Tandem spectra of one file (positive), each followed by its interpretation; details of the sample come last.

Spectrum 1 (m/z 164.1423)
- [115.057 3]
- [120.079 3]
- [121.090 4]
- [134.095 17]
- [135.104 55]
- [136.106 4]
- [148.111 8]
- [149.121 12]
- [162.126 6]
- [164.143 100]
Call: Ion C11H18N+, likely [M+H]+ of C11H17N; structure open. Confidence 0.96. RT 843 s.
Peak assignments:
- m/z 120.079 C8H10N+ (C3H8 lost)
- m/z 134.095 C9H12N+ (C2H6 lost)
- m/z 148.111 C10H14N+ (CH4 lost)
- m/z 164.143 C11H18N+ (precursor)

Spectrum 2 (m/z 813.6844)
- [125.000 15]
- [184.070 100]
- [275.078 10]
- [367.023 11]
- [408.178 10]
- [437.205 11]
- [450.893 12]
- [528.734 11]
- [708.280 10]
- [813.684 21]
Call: Level 3: SM 42:2;O2 | C47H93N2O6P | [M+H]+. Sum composition; the individual chains are not resolved. RT 660 s.

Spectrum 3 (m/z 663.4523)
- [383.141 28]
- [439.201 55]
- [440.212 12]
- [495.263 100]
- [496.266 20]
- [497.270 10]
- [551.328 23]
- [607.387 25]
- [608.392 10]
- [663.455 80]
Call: The ion is C42H64O4P+. Confidence 0.97. RT 791 s.
Peak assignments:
- m/z 383.141 C22H24O4P+
- m/z 439.201 C26H32O4P+
- m/z 495.263 C30H40O4P+
- m/z 551.328 C34H48O4P+
- m/z 607.387 C38H56O4P+ (C4H8 lost)
- m/z 663.455 C42H64O4P+ (precursor)

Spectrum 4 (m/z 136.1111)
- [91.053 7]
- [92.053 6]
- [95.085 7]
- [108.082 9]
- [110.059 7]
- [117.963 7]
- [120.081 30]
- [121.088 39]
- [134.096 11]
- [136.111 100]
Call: The ion is C9H14N+. Confidence 1.00. RT 656 s.
Peak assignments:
- m/z 91.053 C7H7+ (C2H7N lost)
- m/z 95.085 C7H11+ (C2H3N lost)
- m/z 108.082 C7H10N+ (C2H4 lost)
- m/z 120.081 C8H10N+ (CH4 lost)
- m/z 136.111 C9H14N+ (precursor)

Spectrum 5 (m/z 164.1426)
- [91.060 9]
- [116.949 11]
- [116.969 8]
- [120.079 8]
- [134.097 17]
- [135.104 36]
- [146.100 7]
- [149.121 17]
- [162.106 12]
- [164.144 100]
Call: Ion C11H18N+, likely [M+H]+ of C11H17N; structure open. Confidence 0.90. RT 718 s.
Chance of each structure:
- N-ethyl-N,2,6-trimethylaniline, CCN(C)c1c(C)cccc1C as [M+H]+ (0.06)
- ethyl-dimethyl-(3-methylphenyl)azanium, CC[N+](C)(C)c1cccc(C)c1 as [M]+ (0.04)
- not listed (0.90)
Peak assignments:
- m/z 120.079 C8H10N+ (C3H8 lost)
- m/z 134.097 C9H12N+ (C2H6 lost)
- m/z 164.144 C11H18N+ (precursor)

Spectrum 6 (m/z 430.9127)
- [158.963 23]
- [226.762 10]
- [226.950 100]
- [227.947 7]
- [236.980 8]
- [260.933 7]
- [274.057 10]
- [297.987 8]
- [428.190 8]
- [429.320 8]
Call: No confident match or formula. RT 832 s.

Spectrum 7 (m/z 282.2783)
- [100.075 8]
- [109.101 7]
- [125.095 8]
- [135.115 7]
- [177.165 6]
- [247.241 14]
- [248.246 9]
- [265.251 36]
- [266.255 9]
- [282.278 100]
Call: The ion is C18H36NO+. Confidence 0.95. RT 693 s.
Peak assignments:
- m/z 100.075 C5H10NO+
- m/z 109.101 C8H13+
- m/z 125.095 C8H13O+
- m/z 135.115 C10H15+
- m/z 247.241 C18H31+ (H2O + NH3 lost)
- m/z 265.251 C18H33O+ (NH3 lost)
- m/z 282.278 C18H36NO+ (precursor)

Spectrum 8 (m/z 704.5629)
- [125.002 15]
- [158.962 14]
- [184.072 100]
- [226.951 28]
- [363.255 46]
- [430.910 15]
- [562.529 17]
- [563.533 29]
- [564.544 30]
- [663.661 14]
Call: ether phosphatidylcholine; PC O-31:1; C39H78NO7P; [M+H]+. Sum composition; the individual chains are not resolved. RT 770 s.
Peak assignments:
- m/z 184.072 C5H15NO4P+
- m/z 562.529 C33H73NO3P+

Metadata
Source given for the study: mixed oral bacterial isolates
MS platform: maXis
Run details: material: biofilm extract
Study: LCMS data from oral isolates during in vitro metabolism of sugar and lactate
